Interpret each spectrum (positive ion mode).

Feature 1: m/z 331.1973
147.0763 100 C5H11N2O3+
157.1333 30 C8H17N2O+
130.0496 27 C5H8NO3+
86.0963 17 C5H12N+
185.1283 11 C9H17N2O2+
260.1601 8 C11H22N3O4+
84.0807 6 C5H10N+
101.0709 4 C4H9N2O+
Assignment: C14H27N4O5+; most likely C14H26N4O5 as [M+H]+. No structure assigned. Class: Polypeptides. Estimated probability 0.97. Observed at 415 s.
Structure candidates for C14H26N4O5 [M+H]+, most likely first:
- Ala-Leu-Gln, CC(C)CC(NC(=O)C(C)N)C(=O)NC(CCC(N)=O)C(=O)O, p=25%
- Ala-Ile-Gln, CCC(C)C(NC(=O)C(C)N)C(=O)NC(CCC(N)=O)C(=O)O, p=11%
- none of these, p=64%

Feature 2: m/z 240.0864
140.0341 100 C6H6NO3+
240.0864 44 C11H14NO5+ (precursor)
222.0750 6 C11H12NO4+
181.0970 4
222.1309 4
Assignment: C11H14NO5+; most likely C11H13NO5 as [M+H]+. No structure assigned. Class: Pyridines and derivatives. Estimated probability 0.94. Observed at 415 s.

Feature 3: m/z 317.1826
147.0763 100 C5H11N2O3+
130.0497 36 C5H8NO3+
143.1178 33 C7H15N2O+
86.0962 9 C5H12N+
171.1125 9 C8H15N2O2+
101.0708 8 C4H9N2O+
200.1024 6 C8H14N3O3+
299.1640 6
129.1019 4 C6H13N2O+
84.0807 4 C5H10N+
Assignment: C13H25N4O5+; most likely C13H24N4O5 as [M+H]+. No structure assigned. Estimated probability 0.97. Observed at 417 s.
Structure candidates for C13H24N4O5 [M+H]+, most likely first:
- Gly-Leu-Gln, CC(C)CC(NC(=O)CN)C(=O)NC(CCC(N)=O)C(=O)O, p=8%
- Gly-Ile-Gln, CCC(C)C(NC(=O)CN)C(=O)NC(CCC(N)=O)C(=O)O, p=8%
- none of these, p=84%

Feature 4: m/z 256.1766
256.1765 100 C11H22N5O2+ (precursor)
197.1283 38 C10H17N2O2+
239.1501 9 C11H19N4O2+
184.0606 4
228.1816 4 C10H22N5O+
169.1337 4 C9H17N2O+
210.1233 2 C10H16N3O2+
60.0558 2
210.0755 2
Assignment: C11H22N5O2+; most likely C11H21N5O2 as [M+H]+. No structure assigned. Class: Carboxylic acids and derivatives. Estimated probability 0.89. Observed at 418 s.

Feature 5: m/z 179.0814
179.0811 100 C9H11N2O2+ (precursor)
136.0631 67 C7H8N2O+•
151.0865 67 C8H11N2O+
164.0578 26 C8H8N2O2+•
123.0915 8 C7H11N2+
147.0551 7 C8H7N2O+
161.0707 6 C9H9N2O+
152.0705 5 C8H10NO2+
124.0757 5 C7H10NO+
Assignment: Composition C9H11N2O2+; not identified further. Estimated probability 0.99. Observed at 419 s.

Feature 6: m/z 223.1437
223.1437 100 C12H19N2O2+ (precursor)
123.0915 37 C7H11N2+
101.0596 35 C5H9O2+
55.0545 9 C4H7+
83.0490 6 C5H7O+
59.0493 2 C3H7O+
Assignment: Ion formula probably C12H19N2O2+. Estimated probability 0.84. Observed at 419 s.

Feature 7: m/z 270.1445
270.1439 100 C12H20N3O4+ (precursor)
196.0967 28 C10H14NO3+
242.1004 16
84.0807 15 C5H10N+
252.1228 7
253.1548 6
225.0873 6 C10H13N2O4+
197.0918 6 C9H13N2O3+
209.1285 6 C11H17N2O2+
181.1334 5 C10H17N2O+
127.0863 5 C6H11N2O+
224.1398 5 C11H18N3O2+
227.1385 4 C11H19N2O3+
252.0857 4
Assignment: Composition C12H20N3O4+; not identified further. Estimated probability 0.95. Observed at 419 s.

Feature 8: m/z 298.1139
152.0566 100 C5H6N5O+
199.1076 18 C9H15N2O3+
84.0808 7 C5H10N+
120.0808 6 C8H10N+
166.0716 5 C6H8N5O+
Assignment: Composition C11H16N5O5+; not identified further. Estimated probability 1.00. Observed at 423 s.

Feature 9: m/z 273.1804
273.1805 100 C13H25N2O4+ (precursor)
203.1389 43 C9H19N2O3+
185.1283 26 C9H17N2O2+
130.0862 23 C6H12NO2+
140.1069 20 C8H14NO+
84.0807 15 C5H10N+
139.1228 3
71.0492 3 C4H7O+
200.1277 3 C10H18NO3+
237.1591 2 C13H21N2O2+
Assignment: Level 3: related to the [M+H]+ ion of Lys-C4:0, CCCC(=O)NC(CCCCN)C(=O)O, with +C3H4O (+56.0262 Da). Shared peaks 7, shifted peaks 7. That gives C13H24N2O4 ([M+H]+). Treat the relationship as a lead only. Observed at 423 s.

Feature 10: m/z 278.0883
278.0883 100 C11H12N5O4+ (precursor)
260.0775 44 C11H10N5O3+
232.0827 27 C10H10N5O2+
204.0879 2 C9H10N5O+
Assignment: Ion formula probably C11H12N5O4+. Estimated probability 0.60. Observed at 424 s.

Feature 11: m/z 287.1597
142.0862 100 C7H12NO2+
287.1599 64 C13H23N2O5+ (precursor)
227.1386 18 C11H19N2O3+
Assignment: C13H23N2O5+; most likely C13H22N2O5 as [M+H]+. No structure assigned. Class: Carboxylic acids and derivatives. Estimated probability 0.99. Observed at 426 s.

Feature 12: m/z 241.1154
241.1155 100 C9H18N2NaO4+ (precursor)
128.0317 41 C3H7NNaO3+
211.1054 3 C8H16N2NaO3+
195.1124 2
Assignment: C9H18N2NaO4+; most likely C9H18N2O4 as [M+Na]+. No structure assigned. Class: Carboxylic acids and derivatives. Estimated probability 0.97. Observed at 431 s.
Structure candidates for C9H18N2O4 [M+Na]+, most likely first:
- Serylleucine, CC(C)CC(NC(=O)C(N)CO)C(=O)O, p=4%
- Ser-Ile, CCC(C)C(NC(=O)C(N)CO)C(=O)O, p=3%
- CCC(C)C(N)C(=O)OC(=O)C(N)CO, p=3%
- none of these, p=90%

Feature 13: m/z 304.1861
157.1334 100 C8H17N2O+
86.0963 40 C5H12N+
185.1284 31 C9H17N2O2+
120.0655 8 C4H10NO3+
209.1282 8 C11H17N2O2+
286.1756 8 C13H24N3O4+
215.1387 5 C10H19N2O3+
Assignment: C13H26N3O5+; most likely C13H25N3O5 as [M+H]+. No structure assigned. Class: Polypeptides. Estimated probability 0.98. Observed at 433 s.

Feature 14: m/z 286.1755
116.0705 100 C5H10NO2+
215.1390 45 C10H19N2O3+
86.0963 44 C5H12N+
286.1763 32 C13H24N3O4+ (precursor)
171.1129 23 C8H15N2O2+
143.1177 20 C7H15N2O+
187.1077 17 C8H15N2O3+
72.0808 15 C4H10N+
70.0652 10 C4H8N+
201.0872 10 C8H13N2O4+
157.1336 8 C8H17N2O+
100.0757 8 C5H10NO+
240.1335 7 C11H18N3O3+
169.0609 7 C7H9N2O3+
Assignment: C13H24N3O4+; most likely C13H23N3O4 as [M+H]+. No structure assigned. Estimated probability 0.99. Observed at 433 s.
Structure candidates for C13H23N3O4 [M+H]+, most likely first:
- CC(C)CC(N)C(=O)NCC(=O)N1CCCC1C(=O)O, p=7%
- Ala-Val-Pro, CC(N)C(=O)NC(C(=O)N1CCCC1C(=O)O)C(C)C, p=5%
- none of these, p=88%

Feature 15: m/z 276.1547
173.1284 100 C8H17N2O2+
138.0549 85 C7H8NO2+
168.0656 23 C8H10NO3+
201.1232 23 C9H17N2O3+
126.0549 20 C6H8NO2+
186.0761 19 C8H12NO4+
144.0656 18 C6H10NO3+
86.0962 15 C5H12N+
258.0752 8
259.1074 6
189.1231 5 C8H17N2O3+
98.0599 5 C5H8NO+
152.0708 5 C8H10NO2+
60.0446 4 C2H6NO+
Assignment: C11H22N3O5+; most likely C11H21N3O5 as [M+H]+. No structure assigned. Estimated probability 0.96. Observed at 433 s.

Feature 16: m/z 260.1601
242.1497 100 C11H20N3O3+
197.1283 63 C10H17N2O2+
243.1336 45 C11H19N2O4+
132.1018 20 C6H14NO2+
86.0963 18 C5H12N+
83.0602 11 C4H7N2+
84.0443 11 C4H6NO+
196.1447 10 C10H18N3O+
157.1335 8 C8H17N2O+
129.0658 8 C5H9N2O2+
214.1423 5
101.0710 5 C4H9N2O+
Assignment: C11H22N3O4+; most likely C11H21N3O4 as [M+H]+. No structure assigned. Class: Carboxylic acids and derivatives. Estimated probability 0.98. Observed at 435 s.
Structure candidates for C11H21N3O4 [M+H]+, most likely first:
- Gln-Ile, CCC(C)C(NC(=O)C(N)CCC(N)=O)C(=O)O, p=10%
- Gln-Leu, CC(C)CC(NC(=O)C(N)CCC(N)=O)C(=O)O, p=6%
- none of these, p=84%

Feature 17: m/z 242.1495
242.1496 100 C11H20N3O3+ (precursor)
83.0603 37 C4H7N2+
196.1443 26 C10H18N3O+
129.0658 2 C5H9N2O2+
Assignment: Composition C11H20N3O3+; not identified further. Class: Carboxylic acids and derivatives. Estimated probability 0.99. Observed at 436 s.

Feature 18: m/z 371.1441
227.1024 100 C10H15N2O4+
192.0653 30 C10H10NO3+
335.1234 26 C16H19N2O6+
353.1338 16 C16H21N2O7+
116.0706 12 C5H10NO2+
239.1028 11 C11H15N2O4+
220.0595 11 C11H10NO4+
196.1441 8
323.1228 8 C15H19N2O6+
97.0284 7 C5H5O2+
128.0703 6 C6H10NO2+
209.0925 5 C10H13N2O3+
70.0653 5 C4H8N+
325.1396 5 C15H21N2O6+
Assignment: Ion formula probably C16H23N2O8+. Estimated probability 0.65. Observed at 437 s.

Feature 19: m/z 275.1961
275.1960 100 C13H27N2O4+ (precursor)
257.1855 14 C13H25N2O3+
205.1545 10 C9H21N2O3+
187.1440 10 C9H19N2O2+
84.0807 9 C5H10N+
130.0862 8 C6H12NO2+
142.1226 5 C8H16NO+
124.1122 4 C8H14N+
239.1748 4 C13H23N2O2+
169.1332 2 C9H17N2O+
158.1175 1 C8H16NO2+
161.1282 1
141.1383 1 C8H17N2+
72.0807 1
Assignment: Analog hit: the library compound | CC(=O)NC(CCCCNC(C)CO)C(=O)O | [M+H]+ | delta +28.0313 | +C2H4. (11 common, 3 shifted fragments) So [M+H]+ of C13H26N2O4. Treat the relationship as a lead only. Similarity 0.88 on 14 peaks. Observed at 437 s.

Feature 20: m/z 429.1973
314.1342 100 C13H20N3O6+
116.0705 83 C5H10NO2+
203.1026 40 C8H15N2O4+
185.0922 40 C8H13N2O3+
158.0817 28 C7H12NO3+
296.1248 22 C13H18N3O5+
286.1385 22 C12H20N3O5+
140.0704 18 C7H10NO2+
84.0447 16 C4H6NO+
258.1087 15 C10H16N3O5+
411.1853 15
70.0653 12 C4H8N+
268.1279 10
227.1023 9 C10H15N2O4+
Assignment: C18H29N4O8+; most likely C18H28N4O8 as [M+H]+. No structure assigned. Class: Carboxylic acids and derivatives. Estimated probability 0.99. Observed at 438 s.

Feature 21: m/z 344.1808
116.0705 100 C5H10NO2+
201.1232 58 C9H17N2O3+
229.1180 52 C10H17N2O4+
72.0807 40 C4H10N+
227.1025 11 C10H15N2O4+
70.0651 7 C4H8N+
102.0549 6 C4H8NO2+
Assignment: C15H26N3O6+; most likely C15H25N3O6 as [M+H]+. No structure assigned. Class: Carboxylic acids and derivatives. Estimated probability 0.99. Observed at 439 s.
Structure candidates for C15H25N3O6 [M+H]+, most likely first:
- Val-Glu-Pro, CC(C)C(N)C(=O)NC(CCC(=O)O)C(=O)N1CCCC1C(=O)O, p=38%
- Glu-Val-Pro, CC(C)C(NC(=O)C(N)CCC(=O)O)C(=O)N1CCCC1C(=O)O, p=11%
- none of these, p=51%

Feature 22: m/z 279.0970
261.0867 100 C13H13N2O4+
191.0812 33 C10H11N2O2+
107.0490 20 C7H7O+
219.0762 20 C11H11N2O3+
279.0978 18 C13H15N2O5+ (precursor)
163.0865 11 C9H11N2O+
146.0599 10 C9H8NO+
85.0396 8 C3H5N2O+
155.0451 4 C6H7N2O3+
Assignment: C13H15N2O5+; most likely C13H14N2O5 as [M+H]+. No structure assigned. Class: Carboxylic acids and derivatives. Estimated probability 0.99. Observed at 439 s.
Structure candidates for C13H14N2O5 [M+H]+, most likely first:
- O=C(O)CC1NC(=O)C(Cc2ccc(O)cc2)NC1=O (in silico), p=19%
- none of these, p=81%

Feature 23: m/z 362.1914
187.1440 100 C9H19N2O2+
215.1389 55 C10H19N2O3+
86.0964 38 C5H12N+
243.1336 21 C11H19N2O4+
231.0973 14 C9H15N2O5+
148.0604 11 C5H10NO4+
261.1443 6 C11H21N2O5+
101.0710 4 C4H9N2O+
344.1795 4
213.0871 4 C9H13N2O4+
Assignment: C15H28N3O7+; most likely C15H27N3O7 as [M+H]+. No structure assigned. Class: Polypeptides. Estimated probability 0.96. Observed at 440 s.
Structure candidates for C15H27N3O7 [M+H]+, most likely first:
- Leu-Thr-Glu, CC(C)CC(N)C(=O)NC(C(=O)NC(CCC(=O)O)C(=O)O)C(C)O, p=12%
- Ile-Thr-Glu, CCC(C)C(N)C(=O)NC(C(=O)NC(CCC(=O)O)C(=O)O)C(C)O, p=9%
- none of these, p=79%

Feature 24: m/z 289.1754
144.1019 100 C7H14NO2+
289.1755 62 C13H25N2O5+ (precursor)
154.0861 60 C8H12NO2+
126.0912 21 C7H12NO+
Assignment: C13H25N2O5+; most likely C13H24N2O5 as [M+H]+. No structure assigned. Class: Carboxylic acids and derivatives. Estimated probability 0.94. Observed at 440 s.

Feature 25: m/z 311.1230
182.0811 100 C9H12NO3+
165.0546 96 C9H9O3+
136.0757 66 C8H10NO+
311.1218 49 C14H19N2O6+ (precursor)
293.1186 26
130.0497 16 C5H8NO3+
202.0858 13 C12H12NO2+
84.0443 13 C4H6NO+
265.1256 13
294.0974 12 C14H16NO6+
248.0917 11 C13H14NO4+
293.1505 10
211.1054 8
245.0992 6
Assignment: Tentative: Glutamyltyrosine (C14H18N2O6, [M+H]+), NC(CCC(O)=NC(Cc1ccc(O)cc1)C(=O)O)C(=O)O, or a close isomer. (Organic acids and derivatives > Carboxylic acids and derivatives). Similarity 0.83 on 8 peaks. Observed at 440 s.

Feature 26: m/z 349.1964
295.1650 100 C15H23N2O4+
150.0914 16 C9H12NO+
186.1125 16 C9H16NO3+
313.1750 12 C15H25N2O5+
331.1856 11 C15H27N2O6+
72.0807 8 C4H10N+
249.1591 8 C14H21N2O2+
217.1544 6 C10H21N2O3+
152.1069 6 C9H14NO+
267.1703 5 C14H23N2O3+
196.0964 4
Assignment: Ion formula probably C15H29N2O7+. Estimated probability 0.66. Observed at 442 s.

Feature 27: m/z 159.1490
142.1226 100 C8H16NO+
146.9613 17
131.1179 17 C6H15N2O+
128.9507 15
55.9347 15
135.9455 10
153.9557 8
117.9596 5
159.1487 5 C8H19N2O+ (precursor)
Assignment: C8H19N2O+; most likely C8H18N2O as [M+H]+. No structure assigned. Estimated probability 0.95. Observed at 444 s.
Structure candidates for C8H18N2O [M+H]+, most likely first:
- putrescine-C4:0, CCCC(=O)NCCCCN, p=20%
- N-(3-aminopropyl)pentanamide, CCCCC(=O)NCCCN (in silico), p=9%
- none of these, p=71%

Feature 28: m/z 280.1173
262.1069 100 C14H16NO4+
234.1124 97 C13H16NO3+
280.1176 71 C14H18NO5+ (precursor)
120.0807 29 C8H10N+
216.1017 19 C13H14NO2+
131.0576 17
198.0913 12 C13H12NO+
252.1226 10 C13H18NO4+
132.0807 9 C9H10N+
91.0540 9 C7H7+
244.0965 8 C14H14NO3+
156.0808 8 C11H10N+
130.0650 7 C9H8N+
144.0807 6 C10H10N+
Assignment: Composition C14H18NO5+; not identified further. Class: Carboxylic acids and derivatives. Estimated probability 0.99. Observed at 445 s.

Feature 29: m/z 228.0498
228.0499 100 C9H10NO6+ (precursor)
139.0389 65 C7H7O3+
182.0447 34 C8H8NO4+
154.0498 30 C7H8NO3+
200.0553 21 C8H10NO5+
138.0550 20 C7H8NO2+
186.0396 13 C7H8NO5+
156.0653 11 C7H10NO3+
84.0442 10 C4H6NO+
74.0236 9 C2H4NO2+
210.0951 9
168.0290 8 C7H6NO4+
114.0548 8 C5H8NO2+
111.0439 6 C6H7O2+
Assignment: C9H10NO6+; most likely C9H9NO6 as [M+H]+. No structure assigned. Estimated probability 0.72. Observed at 445 s.

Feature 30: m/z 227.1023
209.0919 100 C10H13N2O3+
181.0971 42 C9H13N2O2+
70.0651 39 C4H8N+
181.1333 38
84.0807 38 C5H10N+
227.1031 32 C10H15N2O4+ (precursor)
116.0705 31 C5H10NO2+
84.0443 17 C4H6NO+
Assignment: C10H15N2O4+; most likely C10H14N2O4 as [M+H]+. No structure assigned. Class: Carboxylic acids and derivatives. Estimated probability 0.94. Observed at 446 s.

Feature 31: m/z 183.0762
183.0764 100 C8H11N2O3+ (precursor)
139.0866 28 C7H11N2O+
165.0659 27 C8H9N2O2+
137.0707 13 C7H9N2O+
147.0552 9 C8H7N2O+
137.0597 2
138.0786 2
113.9637 2
159.9691 1
140.0702 1 C7H10NO2+
122.0598 1 C7H8NO+
Assignment: Composition C8H11N2O3+; not identified further. Estimated probability 0.99. Observed at 446 s.

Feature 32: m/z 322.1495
304.1388 100 C13H22NO7+
258.1333 77 C12H20NO5+
286.1282 76 C13H20NO6+
276.1437 55 C12H22NO6+
86.0963 18 C5H12N+
322.1531 18 C13H24NO8+ (precursor)
240.1229 16 C12H18NO4+
111.0439 5 C6H7O2+
210.1119 5 C11H16NO3+
Assignment: C13H24NO8+; most likely C13H23NO8 as [M+H]+. No structure assigned. Class: Carboxylic acids and derivatives. Estimated probability 0.99. Observed at 446 s.

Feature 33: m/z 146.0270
100.0215 100 C4H6NS+
146.0270 55 C5H8NO2S+ (precursor)
105.0004 25 C3H5O2S+
58.9952 16 C2H3S+
86.9898 14 C3H3OS+
100.1119 4
Assignment: C5H8NO2S+; most likely C5H7NO2S as [M+H]+. No structure assigned. Class: Carboxylic acids and derivatives. Estimated probability 0.95. Observed at 448 s.
Structure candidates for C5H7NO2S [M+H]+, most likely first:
- 2-methyl-4,5-dihydro-1,3-thiazole-4-carboxylic acid, CC1=NC(C(=O)O)CS1, p=30%
- 5-methyl-2H-1,3-thiazole-5-carboxylic acid, CC1(C(=O)O)C=NCS1, p=5%
- 2-methyl-5H-1,3-thiazole-2-carboxylic acid, CC1(C(=O)O)N=CCS1, p=4%
- none of these, p=61%

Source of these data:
Organism or sample type: Homo sapiens
Preparation in this study: UHPLC-MS/MS on Vanquish with Q-Exactive Orbitrap, positive polarity, data-dependent MS2 with different intensity/exclusion settings (IE0, IE1, IE2); pooled reference materials.
Method: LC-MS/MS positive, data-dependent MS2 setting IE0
Extract: wet
Material: stool
Treatment: omnivore diet
Project: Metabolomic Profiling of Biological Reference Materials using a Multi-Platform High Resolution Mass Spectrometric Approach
